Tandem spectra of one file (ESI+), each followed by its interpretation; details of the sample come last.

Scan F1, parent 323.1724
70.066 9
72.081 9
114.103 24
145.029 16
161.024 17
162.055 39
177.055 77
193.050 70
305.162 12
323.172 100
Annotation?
Ion C15H23N4O4+, likely [M+H]+ of C15H22N4O4; structure open. Likely class: Cinnamic acids and derivatives. Estimated probability 0.88. It comes off at 2.0 min.
Peak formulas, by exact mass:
  70.066 = C4H8N+
  72.081 = C4H10N+
  114.103 = C5H12N3+
  145.029 = C9H5O2+
  161.024 = C9H5O3+
  162.055 = C9H8NO2+
  177.055 = C10H9O3+
  193.050 = C10H9O4+
  305.162 = C15H21N4O3+ loss of H2O
  323.172 = C15H23N4O4+ (precursor)

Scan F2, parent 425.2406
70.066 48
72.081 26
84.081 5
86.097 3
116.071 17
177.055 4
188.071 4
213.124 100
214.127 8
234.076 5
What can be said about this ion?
Composition C20H33N4O6+; not identified further. Likely class: Polypeptides. Estimated probability 0.99. It comes off at 2.1 min.
Peak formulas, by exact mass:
  70.066 = C4H8N+
  72.081 = C4H10N+
  84.081 = C5H10N+
  116.071 = C5H10NO2+
  177.055 = C10H9O3+
  188.071 = C11H10NO2+
  213.124 = C10H17N2O3+
  234.076 = C12H12NO4+

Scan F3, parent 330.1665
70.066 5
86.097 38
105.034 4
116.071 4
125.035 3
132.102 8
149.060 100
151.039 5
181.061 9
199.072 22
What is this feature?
Best ion formula, uncertain: C14H24N3O6+. Estimated probability 0.88. It comes off at 1.9 min.
Peak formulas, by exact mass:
  70.066 = C4H8N+
  86.097 = C5H12N+
  105.034 = C7H5O+
  132.102 = C6H14NO2+
  149.060 = C9H9O2+
  151.039 = C8H7O3+
  181.061 = C8H9N2O3+
  199.072 = C8H11N2O4+

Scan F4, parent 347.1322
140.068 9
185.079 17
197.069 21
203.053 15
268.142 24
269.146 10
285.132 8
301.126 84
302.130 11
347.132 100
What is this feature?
Ion C13H24NaO9+, likely [M+Na]+ of C13H24O9; structure open. Likely class: Fatty Acyls. This ion alone may not settle the call. Estimated probability 0.92. It comes off at 1.9 min.
Peak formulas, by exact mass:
  185.079 = C7H14NaO4+
  203.053 = C6H12NaO6+
  285.132 = C12H22NaO6+ loss of CH2O3
  301.126 = C12H22NaO7+ loss of CH2O2
  347.132 = C13H24NaO9+ (precursor)

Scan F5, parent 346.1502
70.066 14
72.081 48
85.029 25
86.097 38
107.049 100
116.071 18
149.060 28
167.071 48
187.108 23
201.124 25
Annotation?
Composition C15H24NO8+; not identified further. Estimated probability 0.99. It comes off at 2.2 min.
Peak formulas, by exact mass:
  85.029 = C4H5O2+
  107.049 = C7H7O+
  149.060 = C9H9O2+
  167.071 = C9H11O3+

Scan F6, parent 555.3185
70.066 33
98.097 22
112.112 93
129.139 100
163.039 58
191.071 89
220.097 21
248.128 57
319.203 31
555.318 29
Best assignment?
Ion C30H43N4O6+, likely [M+H]+ of C30H42N4O6; structure open. Estimated probability 0.94. It comes off at 2.3 min.
Peak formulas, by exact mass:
  70.066 = C4H8N+
  98.097 = C6H12N+
  112.112 = C7H14N+
  129.139 = C7H17N2+
  163.039 = C9H7O3+
  191.071 = C11H11O3+
  220.097 = C12H14NO3+
  248.128 = C14H18NO3+
  319.203 = C18H27N2O3+
  555.318 = C30H43N4O6+ (precursor)

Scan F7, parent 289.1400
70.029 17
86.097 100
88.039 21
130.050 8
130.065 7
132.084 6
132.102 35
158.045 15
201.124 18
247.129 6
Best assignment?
Ion C12H21N2O6+, likely [M+H]+ of C12H20N2O6; structure open. Likely class: Carboxylic acids and derivatives. Estimated probability 0.99. It comes off at 2.1 min.
Peak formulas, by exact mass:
  70.029 = C3H4NO+
  86.097 = C5H12N+
  88.039 = C3H6NO2+
  130.050 = C5H8NO3+
  130.065 = C9H8N+
  132.102 = C6H14NO2+
  158.045 = C6H8NO4+
  201.124 = C9H17N2O3+ loss of C3H4O3
  247.129 = C10H19N2O5+ loss of C2H2O

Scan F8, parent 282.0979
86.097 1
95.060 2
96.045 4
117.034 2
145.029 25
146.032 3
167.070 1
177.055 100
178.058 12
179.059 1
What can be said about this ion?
Composition C13H16NO6+; not identified further. Estimated probability 0.99. It comes off at 2.1 min.
Peak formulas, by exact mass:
  145.029 = C9H5O2+
  177.055 = C10H9O3+

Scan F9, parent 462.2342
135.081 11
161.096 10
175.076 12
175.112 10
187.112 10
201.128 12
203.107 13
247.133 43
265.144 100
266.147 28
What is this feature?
Ion C21H36NO10+, likely [M+NH4]+ of C21H32O10; structure open. Likely class: Prenol lipids. Estimated probability 0.97. It comes off at 1.7 min.
Chance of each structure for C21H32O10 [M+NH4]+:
  0.27 dihydrophaseic acid 4-O-glucoside, CC(C=CC1(O)C2(C)COC1(C)CC(OC1OC(CO)C(O)C(O)C1O)C2)=CC(=O)O
  0.05 CC1C2(OC3OC(CO)C(O)C(O)C3O)CC34CC(=O)OC3(CC(O)C4C)C1(C)CO2
  0.68 not listed
Peak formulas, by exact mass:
  135.081 = C9H11O+
  161.096 = C11H13O+
  175.076 = C11H11O2+
  175.112 = C12H15O+
  187.112 = C13H15O+
  201.128 = C14H17O+
  203.107 = C13H15O2+
  247.133 = C15H19O3+
  265.144 = C15H21O4+

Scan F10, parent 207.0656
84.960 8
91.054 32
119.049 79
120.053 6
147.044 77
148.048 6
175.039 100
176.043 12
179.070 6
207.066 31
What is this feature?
Composition C11H11O4+; not identified further. Likely class: Cinnamic acids and derivatives. Estimated probability 1.00. It comes off at 2.3 min.
Peak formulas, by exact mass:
  91.054 = C7H7+
  119.049 = C8H7O+ loss of C3H4O3
  147.044 = C9H7O2+ loss of C2H4O2
  175.039 = C10H7O3+ loss of CH4O
  179.070 = C10H11O3+ loss of CO
  207.066 = C11H11O4+ (precursor)

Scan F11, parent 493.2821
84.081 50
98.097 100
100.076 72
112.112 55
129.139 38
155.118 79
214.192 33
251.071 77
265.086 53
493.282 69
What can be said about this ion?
Ion C28H37N4O4+, likely [M+H]+ of C28H36N4O4; structure open. Estimated probability 0.97. It comes off at 2.3 min.
Chance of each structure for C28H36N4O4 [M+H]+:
  0.28 O=C1C2c3cc(ccc3OC2c2ccc(O)cc2)C2CC(O)=NCCCN1CCCCNCCCN2
  0.17 O=C1CC2NCCCNCCCCN(CCCN1)C(=O)C=Cc1ccc(O)c(c1)Oc1ccc2cc1
  0.05 O=C1CC2NCCCCNCCCN(CCCN1)C(=O)C1c3cc2ccc3OC1c1ccc(O)cc1
  0.04 O=C1CC2NCCCNCCCCN(CCCN1)C(=O)C1c3c(cccc32)OC1c1ccc(O)cc1
  0.46 not listed
Peak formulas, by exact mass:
  84.081 = C5H10N+
  98.097 = C6H12N+
  100.076 = C5H10NO+
  112.112 = C7H14N+
  129.139 = C7H17N2+
  155.118 = C8H15N2O+
  214.192 = C11H24N3O+
  251.071 = C16H11O3+
  265.086 = C17H13O3+
  493.282 = C28H37N4O4+ (precursor)

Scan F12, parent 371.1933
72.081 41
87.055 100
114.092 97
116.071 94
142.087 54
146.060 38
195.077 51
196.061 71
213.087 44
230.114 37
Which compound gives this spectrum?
Ion C16H27N4O6+, likely [M+H]+ of C16H26N4O6; structure open. Estimated probability 0.99. It comes off at 1.9 min.
Peak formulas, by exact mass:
  72.081 = C4H10N+
  87.055 = C3H7N2O+
  114.092 = C6H12NO+
  116.071 = C5H10NO2+
  142.087 = C7H12NO2+
  146.060 = C9H8NO+
  195.077 = C9H11N2O3+
  196.061 = C9H10NO4+
  213.087 = C9H13N2O4+
  230.114 = C9H16N3O4+

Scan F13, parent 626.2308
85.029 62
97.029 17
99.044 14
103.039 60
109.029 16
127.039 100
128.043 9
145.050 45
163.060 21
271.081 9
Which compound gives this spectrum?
Ion C25H40NO17+, likely [M+NH4]+ of C25H36O17; structure open. Likely class: Saccharolipids. Estimated probability 0.98. It comes off at 1.7 min.
Peak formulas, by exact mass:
  85.029 = C4H5O2+
  97.029 = C5H5O2+
  99.044 = C5H7O2+
  103.039 = C4H7O3+
  109.029 = C6H5O2+
  127.039 = C6H7O3+
  145.050 = C6H9O4+
  163.060 = C6H11O5+
  271.081 = C12H15O7+

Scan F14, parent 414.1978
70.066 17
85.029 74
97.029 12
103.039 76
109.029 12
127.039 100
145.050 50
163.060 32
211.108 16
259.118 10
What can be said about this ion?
Ion C16H32NO11+, likely [M+NH4]+ of C16H28O11; structure open. Estimated probability 0.98. It comes off at 1.8 min.
Peak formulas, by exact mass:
  85.029 = C4H5O2+
  97.029 = C5H5O2+
  103.039 = C4H7O3+
  109.029 = C6H5O2+
  127.039 = C6H7O3+
  145.050 = C6H9O4+
  163.060 = C6H11O5+

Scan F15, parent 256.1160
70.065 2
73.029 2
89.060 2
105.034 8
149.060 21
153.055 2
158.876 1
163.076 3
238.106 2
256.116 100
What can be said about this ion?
Composition C10H19NNaO5+; not identified further. This ion alone may not settle the call. Estimated probability 0.95. It comes off at 1.8 min.
Peak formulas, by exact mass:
  70.065 = C4H8N+
  73.029 = C3H5O2+
  89.060 = C4H9O2+
  105.034 = C7H5O+
  149.060 = C9H9O2+
  153.055 = C8H9O3+
  163.076 = C10H11O2+ loss of H8NNaO3
  238.106 = C10H17NNaO4+ loss of H2O
  256.116 = C10H19NNaO5+ (precursor)

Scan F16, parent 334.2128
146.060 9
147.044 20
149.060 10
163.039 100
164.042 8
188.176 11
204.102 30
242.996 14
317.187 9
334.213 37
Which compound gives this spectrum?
Ion C18H28N3O3+, likely [M+H]+ of C18H27N3O3; structure open. Estimated probability 0.77. It comes off at 2.1 min.
Chance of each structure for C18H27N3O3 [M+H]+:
  0.05 CC(=O)NCCCCNCCCNC(=O)C=Cc1ccc(O)cc1 (in silico)
  0.05 CC(=O)NCCCNCCCCNC(=O)C=Cc1ccc(O)cc1 (in silico)
  0.90 not listed
Peak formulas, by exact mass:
  146.060 = C9H8NO+
  147.044 = C9H7O2+
  149.060 = C9H9O2+
  163.039 = C9H7O3+
  188.176 = C9H22N3O+
  204.102 = C12H14NO2+
  317.187 = C18H25N2O3+ loss of NH3
  334.213 = C18H28N3O3+ (precursor)

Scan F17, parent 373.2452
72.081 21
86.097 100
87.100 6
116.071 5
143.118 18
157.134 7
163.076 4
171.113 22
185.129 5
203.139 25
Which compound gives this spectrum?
Ion C17H33N4O5+, likely [M+H]+ of C17H32N4O5; structure open. Estimated probability 0.92. It comes off at 1.9 min.
Peak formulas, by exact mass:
  72.081 = C4H10N+
  86.097 = C5H12N+
  116.071 = C5H10NO2+
  143.118 = C7H15N2O+
  157.134 = C8H17N2O+
  163.076 = C10H11O2+
  171.113 = C8H15N2O2+
  185.129 = C9H17N2O2+
  203.139 = C9H19N2O3+

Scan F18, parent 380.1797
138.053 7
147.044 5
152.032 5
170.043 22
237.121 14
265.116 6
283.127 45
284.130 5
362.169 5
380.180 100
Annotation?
Ion C16H27N3NaO6+, likely [M+Na]+ of C16H27N3O6; structure open. Estimated probability 0.98. It comes off at 2.4 min.
Peak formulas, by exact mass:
  138.053 = C5H9NNaO2+
  147.044 = C9H7O2+
  152.032 = C5H7NNaO3+
  170.043 = C5H9NNaO4+
  237.121 = C10H18N2NaO3+
  265.116 = C11H18N2NaO4+
  283.127 = C11H20N2NaO5+ loss of C5H7NO
  362.169 = C16H25N3NaO5+ loss of H2O
  380.180 = C16H27N3NaO6+ (precursor)

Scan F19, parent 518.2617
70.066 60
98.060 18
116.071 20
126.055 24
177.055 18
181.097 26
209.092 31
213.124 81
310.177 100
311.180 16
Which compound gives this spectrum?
Ion C25H36N5O7+, likely [M+H]+ of C25H35N5O7; structure open. Estimated probability 0.99. It comes off at 2.1 min.
Peak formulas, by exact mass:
  70.066 = C4H8N+
  98.060 = C5H8NO+
  116.071 = C5H10NO2+
  126.055 = C6H8NO2+
  177.055 = C10H9O3+
  181.097 = C9H13N2O2+
  209.092 = C10H13N2O3+
  213.124 = C10H17N2O3+
  310.177 = C15H24N3O4+

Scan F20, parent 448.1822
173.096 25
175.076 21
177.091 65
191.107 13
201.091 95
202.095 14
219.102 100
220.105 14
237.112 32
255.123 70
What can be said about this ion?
Ion C19H30NO11+, likely [M+NH4]+ of C19H26O11; structure open. Estimated probability 0.99. It comes off at 2.3 min.
Peak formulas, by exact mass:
  173.096 = C12H13O+
  175.076 = C11H11O2+
  177.091 = C11H13O2+
  191.107 = C12H15O2+
  201.091 = C13H13O2+
  219.102 = C13H15O3+
  237.112 = C13H17O4+
  255.123 = C13H19O5+

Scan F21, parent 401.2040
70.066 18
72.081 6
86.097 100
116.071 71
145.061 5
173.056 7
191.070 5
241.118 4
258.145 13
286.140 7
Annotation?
Ion C17H29N4O7+, likely [M+H]+ of C17H28N4O7; structure open. Estimated probability 0.98. It comes off at 2.1 min.
Peak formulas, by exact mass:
  70.066 = C4H8N+
  72.081 = C4H10N+
  86.097 = C5H12N+
  116.071 = C5H10NO2+
  145.061 = C5H9N2O3+
  173.056 = C6H9N2O4+
  191.070 = C11H11O3+
  241.118 = C11H17N2O4+
  258.145 = C11H20N3O4+
  286.140 = C12H20N3O5+

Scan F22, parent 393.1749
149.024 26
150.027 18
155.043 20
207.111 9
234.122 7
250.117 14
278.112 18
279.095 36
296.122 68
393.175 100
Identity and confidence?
Ion C16H26N4NaO6+, likely [M+Na]+ of C16H26N4O6; structure open. Estimated probability 0.96. It comes off at 1.9 min.
Peak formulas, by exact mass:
  149.024 = C8H5O3+
  150.027 = C4H5N3NaO2+
  155.043 = C4H8N2NaO3+
  207.111 = C9H16N2NaO2+
  234.122 = C10H17N3NaO2+
  250.117 = C10H17N3NaO3+
  278.112 = C11H17N3NaO4+
  279.095 = C11H16N2NaO5+
  296.122 = C11H19N3NaO5+ loss of C5H7NO
  393.175 = C16H26N4NaO6+ (precursor)

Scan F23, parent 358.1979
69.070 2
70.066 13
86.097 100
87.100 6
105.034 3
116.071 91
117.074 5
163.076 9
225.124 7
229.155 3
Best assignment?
Ion C16H28N3O6+, likely [M+H]+ of C16H27N3O6; structure open. Likely class: Carboxylic acids and derivatives. Estimated probability 0.97. It comes off at 2.4 min.
Chance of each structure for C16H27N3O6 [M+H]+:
  0.12 CCC(C)C(NC(=O)C(CO)NC(C)=O)C(=O)N1CCCC1C(=O)O (in silico)
  0.88 not listed
Peak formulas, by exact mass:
  70.066 = C4H8N+
  86.097 = C5H12N+
  116.071 = C5H10NO2+
  163.076 = C10H11O2+
  225.124 = C11H17N2O3+

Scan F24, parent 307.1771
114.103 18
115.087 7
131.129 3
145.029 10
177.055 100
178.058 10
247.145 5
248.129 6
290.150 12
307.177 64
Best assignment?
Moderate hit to Feruloyl agmatine, COc1cc(C=CC(=O)NCCCCN=C(N)N)ccc1O; C15H22N4O3 as [M+H]+. The formula is firmer than the structure. Belongs to Phenylpropanoids and polyketides / Cinnamic acids and derivatives. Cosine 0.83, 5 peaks. It comes off at 2.2 min.
Peak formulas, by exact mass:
  114.103 = C5H12N3+
  131.129 = C5H15N4+
  145.029 = C9H5O2+
  177.055 = C10H9O3+
  307.177 = C15H23N4O3+ (precursor)

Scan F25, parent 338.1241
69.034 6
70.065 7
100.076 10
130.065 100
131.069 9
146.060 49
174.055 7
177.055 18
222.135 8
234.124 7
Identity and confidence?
Ion C16H20NO7+, likely [M+H]+ of C16H19NO7; structure open. Estimated probability 0.97. It comes off at 2.0 min.
Peak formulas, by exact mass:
  69.034 = C4H5O+
  70.065 = C4H8N+
  100.076 = C5H10NO+
  130.065 = C9H8N+
  146.060 = C9H8NO+
  174.055 = C10H8NO2+
  177.055 = C10H9O3+

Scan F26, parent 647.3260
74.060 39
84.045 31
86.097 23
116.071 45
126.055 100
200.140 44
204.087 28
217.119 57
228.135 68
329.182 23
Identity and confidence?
Ion C27H47N6O12+, likely [M+H]+ of C27H46N6O12; structure open. Likely class: Carboxylic acids and derivatives. Estimated probability 1.00. It comes off at 1.8 min.
Chance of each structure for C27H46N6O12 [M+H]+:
  0.09 CC(=O)NC1C(NC(=O)CC(N)C(=O)NC(CC(C)C)C(=O)NC(C(=O)N2CCCC2C(=O)O)C(C)O)OC(CO)C(O)C1O (in silico)
  0.03 CC(=O)NC1C(OC(C)C(NC(=O)C(CC(C)C)NC(=O)C(N)CC(N)=O)C(=O)N2CCCC2C(=O)O)OC(CO)C(O)C1O (in silico)
  0.88 not listed
Peak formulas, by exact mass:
  74.060 = C3H8NO+
  84.045 = C4H6NO+
  86.097 = C5H12N+
  116.071 = C5H10NO2+
  126.055 = C6H8NO2+
  200.140 = C9H18N3O2+
  204.087 = C8H14NO5+
  217.119 = C9H17N2O4+
  228.135 = C10H18N3O3+
  329.182 = C14H25N4O5+

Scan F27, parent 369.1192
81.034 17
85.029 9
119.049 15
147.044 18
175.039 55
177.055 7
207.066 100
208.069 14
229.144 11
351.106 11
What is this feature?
Composition C17H21O9+; not identified further. Likely class: Cinnamic acids and derivatives. Estimated probability 1.00. It comes off at 2.3 min.
Peak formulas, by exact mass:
  81.034 = C5H5O+
  85.029 = C4H5O2+
  119.049 = C8H7O+
  147.044 = C9H7O2+
  175.039 = C10H7O3+
  177.055 = C10H9O3+
  207.066 = C11H11O4+

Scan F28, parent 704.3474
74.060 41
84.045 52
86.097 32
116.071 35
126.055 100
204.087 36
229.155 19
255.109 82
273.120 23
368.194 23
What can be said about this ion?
Ion C29H50N7O13+, likely [M+H]+ of C29H49N7O13; structure open. Likely class: Polypeptides. Estimated probability 0.91. It comes off at 2.0 min.
Peak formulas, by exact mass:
  74.060 = C3H8NO+
  84.045 = C4H6NO+
  86.097 = C5H12N+
  116.071 = C5H10NO2+
  126.055 = C6H8NO2+
  204.087 = C8H14NO5+
  229.155 = C11H21N2O3+
  255.109 = C10H15N4O4+
  273.120 = C10H17N4O5+
  368.194 = C16H26N5O5+

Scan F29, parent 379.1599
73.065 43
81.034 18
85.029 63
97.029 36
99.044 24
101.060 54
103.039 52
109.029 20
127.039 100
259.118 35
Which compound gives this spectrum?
Composition C16H27O10+; not identified further. Estimated probability 0.97. It comes off at 1.9 min.
Peak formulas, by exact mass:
  73.065 = C4H9O+
  81.034 = C5H5O+
  85.029 = C4H5O2+
  97.029 = C5H5O2+
  99.044 = C5H7O2+
  101.060 = C5H9O2+
  103.039 = C4H7O3+
  109.029 = C6H5O2+
  127.039 = C6H7O3+
  259.118 = C12H19O6+

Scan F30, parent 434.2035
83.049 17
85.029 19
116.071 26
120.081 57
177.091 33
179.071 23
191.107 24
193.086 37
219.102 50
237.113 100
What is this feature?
Composition C19H32NO10+; not identified further. Estimated probability 0.98. It comes off at 2.3 min.
Peak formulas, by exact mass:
  83.049 = C5H7O+
  85.029 = C4H5O2+
  177.091 = C11H13O2+
  179.071 = C10H11O3+
  191.107 = C12H15O2+
  193.086 = C11H13O3+
  219.102 = C13H15O3+
  237.113 = C13H17O4+

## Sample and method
Organism or sample type: Mus musculus
Instrument: Q Exactive
Material: feces
Method: C18 positive mode DDA Q Exactive
Project: Maternal Infant Mouse Antibiotics
